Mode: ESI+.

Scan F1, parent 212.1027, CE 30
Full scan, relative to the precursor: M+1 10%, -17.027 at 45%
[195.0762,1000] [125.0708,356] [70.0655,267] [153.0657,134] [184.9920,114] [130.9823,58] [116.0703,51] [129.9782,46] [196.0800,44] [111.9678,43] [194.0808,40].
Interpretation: C9H14N3O3+; most likely C9H13N3O3 as [M+H]+. No structure assigned. Likely class: Carboxylic acids and derivatives. Elutes at 1.5 min.
Ranked candidates for C9H13N3O3 [M+H]+: NC(=O)CC1NC(=O)C2CCCN2C1=O (in silico): 0.12; other: 0.88

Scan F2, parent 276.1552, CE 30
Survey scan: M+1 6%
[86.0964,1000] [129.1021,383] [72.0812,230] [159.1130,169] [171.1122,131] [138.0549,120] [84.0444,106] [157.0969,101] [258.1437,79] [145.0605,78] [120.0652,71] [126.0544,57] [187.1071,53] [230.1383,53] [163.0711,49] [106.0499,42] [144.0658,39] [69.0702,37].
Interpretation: C11H22N3O5+; most likely C11H21N3O5 as [M+H]+. No structure assigned. Elutes at 1.5 min.

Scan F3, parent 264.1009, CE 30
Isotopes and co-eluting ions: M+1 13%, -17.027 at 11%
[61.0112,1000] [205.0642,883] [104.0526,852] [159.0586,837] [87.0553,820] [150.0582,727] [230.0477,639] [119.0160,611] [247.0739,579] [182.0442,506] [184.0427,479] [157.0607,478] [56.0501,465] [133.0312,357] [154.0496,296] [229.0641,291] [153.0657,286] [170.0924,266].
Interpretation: C9H18N3O4S+; most likely C9H17N3O4S as [M+H]+. No structure assigned. Likely class: Carboxylic acids and derivatives. Elutes at 1.5 min.
Ranked candidates for C9H17N3O4S [M+H]+: Asn-Met, CSCCC(NC(=O)C(N)CC(N)=O)C(=O)O: 0.47; other: 0.53

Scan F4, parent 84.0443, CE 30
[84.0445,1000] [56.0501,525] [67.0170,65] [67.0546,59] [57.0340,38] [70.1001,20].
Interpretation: Composition C4H6NO+; not identified further. May be an in-source fragment. Elutes at 1.5 min.

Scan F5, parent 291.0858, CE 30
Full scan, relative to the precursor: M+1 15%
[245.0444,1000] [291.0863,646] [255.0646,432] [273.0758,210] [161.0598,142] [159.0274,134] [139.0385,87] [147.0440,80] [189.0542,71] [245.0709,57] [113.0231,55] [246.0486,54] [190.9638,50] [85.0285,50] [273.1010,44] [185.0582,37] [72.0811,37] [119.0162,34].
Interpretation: C15H15O6+; most likely C15H14O6 as [M+H]+. No structure assigned. Elutes at 1.5 min.
Ranked candidates for C15H14O6 [M+H]+: epicatechin, Oc1cc(O)c2c(c1)OC(c1ccc(O)c(O)c1)C(O)C2: 0.15; 3`,4,4`,5,7-Pentahydroxyflavan, Oc1cc(O)c2c(c1)OC(c1ccc(O)c(O)c1)CC2O: 0.06; Oc1cc(O)c(CC2OC2c2ccc(O)c(O)c2)c(O)c1: 0.05; other: 0.74

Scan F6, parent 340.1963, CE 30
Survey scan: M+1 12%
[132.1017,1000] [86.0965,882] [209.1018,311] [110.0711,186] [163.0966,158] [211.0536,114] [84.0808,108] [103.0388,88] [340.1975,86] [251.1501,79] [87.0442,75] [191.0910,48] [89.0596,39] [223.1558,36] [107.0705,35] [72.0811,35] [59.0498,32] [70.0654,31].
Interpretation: Ion formula probably C14H30NO8+. Elutes at 1.6 min.

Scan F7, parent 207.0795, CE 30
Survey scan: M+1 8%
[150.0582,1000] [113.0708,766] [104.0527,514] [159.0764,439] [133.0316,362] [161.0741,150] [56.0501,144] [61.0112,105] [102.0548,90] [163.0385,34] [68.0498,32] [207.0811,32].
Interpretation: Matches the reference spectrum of Glycyl-dl-methionine. Formula C7H14N2O3S, ion [M+H]+, structure CSCCC(NC(=O)CN)C(=O)O. Stereochemistry is not determined. Class: Organic acids and derivatives / Carboxylic acids and derivatives. Elutes at 1.6 min.

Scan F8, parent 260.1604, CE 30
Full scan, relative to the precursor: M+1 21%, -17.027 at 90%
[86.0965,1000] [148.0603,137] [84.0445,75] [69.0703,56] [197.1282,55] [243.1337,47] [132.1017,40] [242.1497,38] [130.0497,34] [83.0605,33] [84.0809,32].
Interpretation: Level 3: related to the [M+H]+ ion of Leu-Glu, CC(C)CC(N)C(=O)NC(CCC(=O)O)C(=O)O, with +HN -O (-0.9840 Da). Formula C11H21N3O4, [M+H]+. Probably O replaced by NH (such as acid to amide); the site is not known. Treat the relationship as a lead only. Elutes at 1.6 min.

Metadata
Instrument: Thermo Scientific Q Exactive Plus
MassIVE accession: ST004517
